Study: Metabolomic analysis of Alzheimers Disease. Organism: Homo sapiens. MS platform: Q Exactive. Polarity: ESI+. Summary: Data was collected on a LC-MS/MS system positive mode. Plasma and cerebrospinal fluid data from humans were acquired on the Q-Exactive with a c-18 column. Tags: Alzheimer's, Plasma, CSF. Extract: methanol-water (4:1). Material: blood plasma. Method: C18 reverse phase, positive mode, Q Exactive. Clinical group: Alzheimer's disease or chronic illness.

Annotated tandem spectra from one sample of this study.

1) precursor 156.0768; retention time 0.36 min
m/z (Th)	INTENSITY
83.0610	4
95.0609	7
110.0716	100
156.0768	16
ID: [M+H]+ of histidine (C6H9N3O2); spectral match. NC(Cc1cnc[nH]1)C(=O)O.
Assigned peaks: 156.0768 = C6H10N3O2+ (precursor) | 110.0716 = C5H8N3+ histidine immonium | 95.0609 = C5H7N2+ | 83.0610 = C4H7N2+ from *Cc1cnc[nH]1

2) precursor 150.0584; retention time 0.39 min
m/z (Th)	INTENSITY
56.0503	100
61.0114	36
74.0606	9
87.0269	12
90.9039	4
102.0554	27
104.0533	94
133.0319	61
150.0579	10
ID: C5H11NO2S, seen as [M+H]+. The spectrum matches Methionine, CSCCC(N)C(=O)O (MSI level 2). Class: Organic acids and derivatives > Carboxylic acids and derivatives.
Assigned peaks: 150.0579 = C5H12NO2S+ (precursor) | 133.0319 = C5H9O2S+ | 104.0533 = C4H10NS+ | 102.0554 = C4H8NO2+ | 87.0269 = C4H7S+ | 74.0606 = C3H8NO+ | 61.0114 = C2H5S+ | 56.0503 = C3H6N+

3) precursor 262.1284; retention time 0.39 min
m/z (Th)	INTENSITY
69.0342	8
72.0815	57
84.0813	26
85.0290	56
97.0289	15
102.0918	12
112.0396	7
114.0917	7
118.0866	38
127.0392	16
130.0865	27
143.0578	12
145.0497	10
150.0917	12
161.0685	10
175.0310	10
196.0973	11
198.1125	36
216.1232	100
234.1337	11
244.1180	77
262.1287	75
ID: acylcarnitine; CAR 4:1;O2; C11H19NO6; [M+H]+.
Assigned peaks: 262.1287 = C11H20NO6+ (precursor) | 244.1180 = C11H18NO5+ | 234.1337 = C10H20NO5+ | 216.1232 = C10H18NO4+ | 198.1125 = C10H16NO3+ | 196.0973 = C10H14NO3+ | 150.0917 = C9H12NO+ | 145.0497 = C6H9O4+ | 130.0865 = C6H12NO2+ | 127.0392 = C6H7O3+ | 118.0866 = C5H12NO2+ | 114.0917 = C6H12NO+ | 112.0396 = C5H6NO2+ | 102.0918 = C5H12NO+ | 97.0289 = C5H5O2+ | 85.0290 = C4H5O2+ | 84.0813 = C5H10N+ | 72.0815 = C4H10N+ | 69.0342 = C4H5O+

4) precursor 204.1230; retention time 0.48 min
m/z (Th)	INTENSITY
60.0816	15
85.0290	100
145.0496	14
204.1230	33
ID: Composition C9H18NO4+; not identified further. Class: Carboxylic acids and derivatives.
Assigned peaks: 204.1230 = C9H18NO4+ (precursor) | 145.0496 = C6H9O4+ | 85.0290 = C4H5O2+ | 60.0816 = C3H10N+

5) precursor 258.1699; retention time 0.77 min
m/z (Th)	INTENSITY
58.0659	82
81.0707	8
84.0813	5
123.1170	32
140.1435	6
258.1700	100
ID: Ion C13H24NO4+, likely [M+H]+ of C13H23NO4; structure open.
Assigned peaks: 258.1700 = C13H24NO4+ (precursor) | 140.1435 = C9H18N+ | 123.1170 = C9H15+ | 84.0813 = C5H10N+ | 81.0707 = C6H9+ | 58.0659 = C3H8N+
Structure candidates for C13H23NO4 [M+H]+, most likely first: 4-oxo-4-(2,2,6,6-tetramethylpiperidin-4-yl)oxybutanoic acid, CC1(C)CC(OC(=O)CCC(=O)O)CC(C)(C)N1 (39%) | COC(=O)CC(=O)OC1CC(C)(C)NC(C)(C)C1 (7%) | something else (54%)

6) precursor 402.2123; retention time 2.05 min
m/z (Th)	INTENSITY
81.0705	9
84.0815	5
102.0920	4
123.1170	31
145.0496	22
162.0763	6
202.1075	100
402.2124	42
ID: Composition C19H32NO8+; not identified further. Class: Carboxylic acids and derivatives.
Assigned peaks: 402.2124 = C19H32NO8+ (precursor) | 202.1075 = C9H16NO4+ | 162.0763 = C6H12NO4+ | 145.0496 = C6H9O4+ | 123.1170 = C9H15+ | 102.0920 = C5H12NO+ | 84.0815 = C5H10N+ | 81.0705 = C6H9+

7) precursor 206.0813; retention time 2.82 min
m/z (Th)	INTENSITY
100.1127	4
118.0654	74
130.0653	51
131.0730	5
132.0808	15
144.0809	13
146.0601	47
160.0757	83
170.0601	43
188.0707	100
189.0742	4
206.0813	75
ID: [M+H]+, C11H11NO3, O=C(O)C(O)Cc1c[nH]c2ccccc12, Indolelactic acid [level 2].
Assigned peaks: 206.0813 = C11H12NO3+ (precursor) | 188.0707 = C11H10NO2+ | 170.0601 = C11H8NO+ | 160.0757 = C10H10NO+ | 146.0601 = C9H8NO+ | 144.0809 = C10H10N+ | 132.0808 = C9H10N+ from *Cc1c[nH]c2ccccc12 | 130.0653 = C9H8N+ indolylmethyl (quinolinium) | 118.0654 = C8H8N+ from *c1c[nH]c2ccccc12

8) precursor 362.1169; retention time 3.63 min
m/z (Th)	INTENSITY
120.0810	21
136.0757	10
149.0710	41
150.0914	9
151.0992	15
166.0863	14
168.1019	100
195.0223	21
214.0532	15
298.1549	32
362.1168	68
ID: Best structure, with high confidence: Omeprazole sulfone, COc1ccc2nc(S(=O)(=O)Cc3ncc(C)c(OC)c3C)[nH]c2c1 (C17H19N3O4S, [M+H]+). Class: Benzimidazoles.
Assigned peaks: 362.1168 = C17H20N3O4S+ (precursor) | 195.0223 = C8H7N2O2S+ | 168.1019 = C9H14NO2+ | 166.0863 = C9H12NO2+ | 151.0992 = C9H13NO+• | 150.0914 = C9H12NO+ from *Cc1ncc(C)c(OC)c1C | 149.0710 = C8H9N2O+ from *c1nc2ccc(OC)cc2[nH]1 | 136.0757 = C8H10NO+ from *c1ncc(C)c(OC)c1C | 120.0810 = C8H10N+
Structure candidates for C17H19N3O4S [M+H]+, most likely first: Omeprazole sulfone, COc1ccc2nc(S(=O)(=O)Cc3ncc(C)c(OC)c3C)[nH]c2c1 (94%) | something else (6%)

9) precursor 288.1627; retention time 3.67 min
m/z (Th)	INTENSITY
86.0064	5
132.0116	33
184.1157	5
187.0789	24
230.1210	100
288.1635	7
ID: Ion C14H26NO3S+, likely [M+H]+ of C14H25NO3S; structure open. Class: Carboxylic acids and derivatives.
Assigned peaks: 288.1635 = C14H26NO3S+ (precursor) | 230.1210 = C11H20NO2S+ | 187.0789 = C9H15O2S+ | 184.1157 = C10H18NS+ | 132.0116 = C4H6NO2S+ | 86.0064 = C3H4NS+

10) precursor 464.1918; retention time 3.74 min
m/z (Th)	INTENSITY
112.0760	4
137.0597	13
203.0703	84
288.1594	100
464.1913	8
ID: Ion C23H30NO9+, likely [M+H]+ of C23H29NO9; structure open. Class: Organooxygen compounds.
Assigned peaks: 464.1913 = C23H30NO9+ (precursor) | 288.1594 = C17H22NO3+ | 203.0703 = C12H11O3+ | 137.0597 = C8H9O2+ | 112.0760 = C6H10NO+
Structure candidates for C23H29NO9 [M+H]+, most likely first: COc1cc(C=CC=CC(=O)N2CCCCC2)ccc1OC1OC(C(=O)O)C(O)C(O)C1O (in silico) (21%) | COc1ccc(C=CC=CC(=O)N2CCCCC2)cc1OC1OC(C(=O)O)C(O)C(O)C1O (in silico) (3%) | something else (76%)

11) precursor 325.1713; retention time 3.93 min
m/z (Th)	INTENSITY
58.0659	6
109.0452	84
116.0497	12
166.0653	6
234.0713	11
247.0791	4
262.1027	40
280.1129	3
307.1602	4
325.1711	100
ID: [M+H]+, C20H21FN2O, C1(CCCN(C)C)(c2ccc(F)cc2)OCc2cc(C#N)ccc21, Citalopram [level 2].
Assigned peaks: 325.1711 = C20H22FN2O+ (precursor) | 262.1027 = C18H13FN+ | 166.0653 = C12H8N+ | 116.0497 = C8H6N+ | 109.0452 = C7H6F+ fluorobenzyl | 58.0659 = C3H8N+ dimethyliminium

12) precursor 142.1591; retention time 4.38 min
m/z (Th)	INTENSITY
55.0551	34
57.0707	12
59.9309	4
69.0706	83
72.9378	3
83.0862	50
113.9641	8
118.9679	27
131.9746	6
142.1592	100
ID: Composition C9H20N+; not identified further.
Assigned peaks: 142.1592 = C9H20N+ (precursor) | 83.0862 = C6H11+ | 69.0706 = C5H9+ | 57.0707 = C4H9+ | 55.0551 = C4H7+

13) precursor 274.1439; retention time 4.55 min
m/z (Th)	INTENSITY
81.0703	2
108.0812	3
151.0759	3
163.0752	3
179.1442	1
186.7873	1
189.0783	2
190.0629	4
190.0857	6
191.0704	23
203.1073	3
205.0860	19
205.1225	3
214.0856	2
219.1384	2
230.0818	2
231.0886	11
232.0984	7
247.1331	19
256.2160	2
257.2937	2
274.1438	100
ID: Composition C16H20NO3+; not identified further.
Assigned peaks: 274.1438 = C16H20NO3+ (precursor) | 247.1331 = C15H19O3+ | 232.0984 = C13H14NO3+ | 230.0818 = C13H12NO3+ | 219.1384 = C14H19O2+ | 205.1225 = C13H17O2+ | 205.0860 = C12H13O3+ | 203.1073 = C13H15O2+ | 191.0704 = C11H11O3+ | 190.0629 = C11H10O3+• | 163.0752 = C10H11O2+ | 151.0759 = C9H11O2+ | 108.0812 = C7H10N+ | 81.0703 = C6H9+
Structure candidates, most likely first: 4-cyano-4-(3,4-dimethoxyphenyl)-5-methylhexanoic acid, COc1ccc(C(C#N)(CCC(=O)O)C(C)C)cc1OC as [M+H-H2O]+ (25%) | COc1cc2c(cc1OC)C(C#N)(C(C)C)OC(C)=C2 as [M+H]+ (7%) | something else (68%)

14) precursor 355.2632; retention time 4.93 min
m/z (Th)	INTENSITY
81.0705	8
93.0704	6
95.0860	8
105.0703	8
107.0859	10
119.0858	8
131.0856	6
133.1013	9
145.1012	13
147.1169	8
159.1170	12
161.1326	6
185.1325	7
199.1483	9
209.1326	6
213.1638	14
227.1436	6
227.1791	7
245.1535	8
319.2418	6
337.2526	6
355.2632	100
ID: Composition C24H35O2+; not identified further. Class: Steroids and steroid derivatives.
Assigned peaks: 355.2632 = C24H35O2+ (precursor) | 245.1535 = C16H21O2+ | 227.1791 = C17H23+ | 227.1436 = C16H19O+ | 213.1638 = C16H21+ | 209.1326 = C16H17+ | 199.1483 = C15H19+ | 185.1325 = C14H17+ | 161.1326 = C12H17+ | 159.1170 = C12H15+ | 147.1169 = C11H15+ | 145.1012 = C11H13+ | 133.1013 = C10H13+ | 131.0856 = C10H11+ | 119.0858 = C9H11+ | 107.0859 = C8H11+ | 105.0703 = C8H9+ | 95.0860 = C7H11+ | 93.0704 = C7H9+ | 81.0705 = C6H9+

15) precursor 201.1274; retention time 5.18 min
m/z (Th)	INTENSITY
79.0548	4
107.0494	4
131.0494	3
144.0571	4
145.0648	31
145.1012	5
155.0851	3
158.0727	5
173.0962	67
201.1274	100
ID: Composition C14H17O+; not identified further.
Assigned peaks: 201.1274 = C14H17O+ (precursor) | 173.0962 = C12H13O+ | 155.0851 = C12H11+ | 145.1012 = C11H13+ | 145.0648 = C10H9O+ | 131.0494 = C9H7O+ | 107.0494 = C7H7O+ | 79.0548 = C6H7+
Structure candidates for C14H18O2 [M+H-H2O]+, most likely first: 3-(4-ethoxyphenyl)cyclohex-2-en-1-ol, CCOc1ccc(C2=CC(O)CCC2)cc1 (10%) | cyclopenten-1-yl-(4-ethoxyphenyl)methanol, CCOc1ccc(C(O)C2=CCCC2)cc1 (5%) | 6-(4-ethoxyphenyl)bicyclo[3.1.0]hexan-6-ol, CCOc1ccc(C2(O)C3CCCC32)cc1 (3%) | 1-(4-ethoxyphenyl)cyclohex-2-en-1-ol, CCOc1ccc(C2(O)C=CCCC2)cc1 (3%) | something else (79%)

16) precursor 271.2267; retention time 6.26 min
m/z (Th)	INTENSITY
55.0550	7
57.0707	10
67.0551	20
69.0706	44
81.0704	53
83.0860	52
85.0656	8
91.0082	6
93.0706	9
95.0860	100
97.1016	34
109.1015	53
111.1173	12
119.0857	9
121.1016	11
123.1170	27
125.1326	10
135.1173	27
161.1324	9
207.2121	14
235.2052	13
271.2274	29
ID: Ion C16H31O3+, likely [M+H]+ of C16H30O3; structure open.
Assigned peaks: 271.2274 = C16H31O3+ (precursor) | 207.2121 = C15H27+ | 135.1173 = C10H15+ | 125.1326 = C9H17+ | 123.1170 = C9H15+ | 121.1016 = C9H13+ | 119.0857 = C9H11+ | 111.1173 = C8H15+ | 109.1015 = C8H13+ | 97.1016 = C7H13+ | 95.0860 = C7H11+ | 93.0706 = C7H9+ | 85.0656 = C5H9O+ | 83.0860 = C6H11+ | 81.0704 = C6H9+ | 69.0706 = C5H9+ | 67.0551 = C5H7+ | 57.0707 = C4H9+ | 55.0550 = C4H7+

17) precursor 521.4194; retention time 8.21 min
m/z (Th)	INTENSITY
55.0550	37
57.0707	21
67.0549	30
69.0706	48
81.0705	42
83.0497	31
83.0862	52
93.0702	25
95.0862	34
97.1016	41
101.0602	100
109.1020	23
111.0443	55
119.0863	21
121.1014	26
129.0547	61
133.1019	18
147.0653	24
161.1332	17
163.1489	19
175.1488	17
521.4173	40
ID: Ion C32H57O5+, likely [M+H]+ of C32H56O5; structure open.
Assigned peaks: 521.4173 = C32H57O5+ (precursor) | 175.1488 = C13H19+ | 163.1489 = C12H19+ | 161.1332 = C12H17+ | 147.0653 = C6H11O4+ | 133.1019 = C10H13+ | 129.0547 = C6H9O3+ | 121.1014 = C9H13+ | 119.0863 = C9H11+ | 111.0443 = C6H7O2+ | 109.1020 = C8H13+ | 101.0602 = C5H9O2+ | 97.1016 = C7H13+ | 95.0862 = C7H11+ | 93.0702 = C7H9+ | 83.0862 = C6H11+ | 83.0497 = C5H7O+ | 81.0705 = C6H9+ | 69.0706 = C5H9+ | 67.0549 = C5H7+ | 57.0707 = C4H9+ | 55.0550 = C4H7+
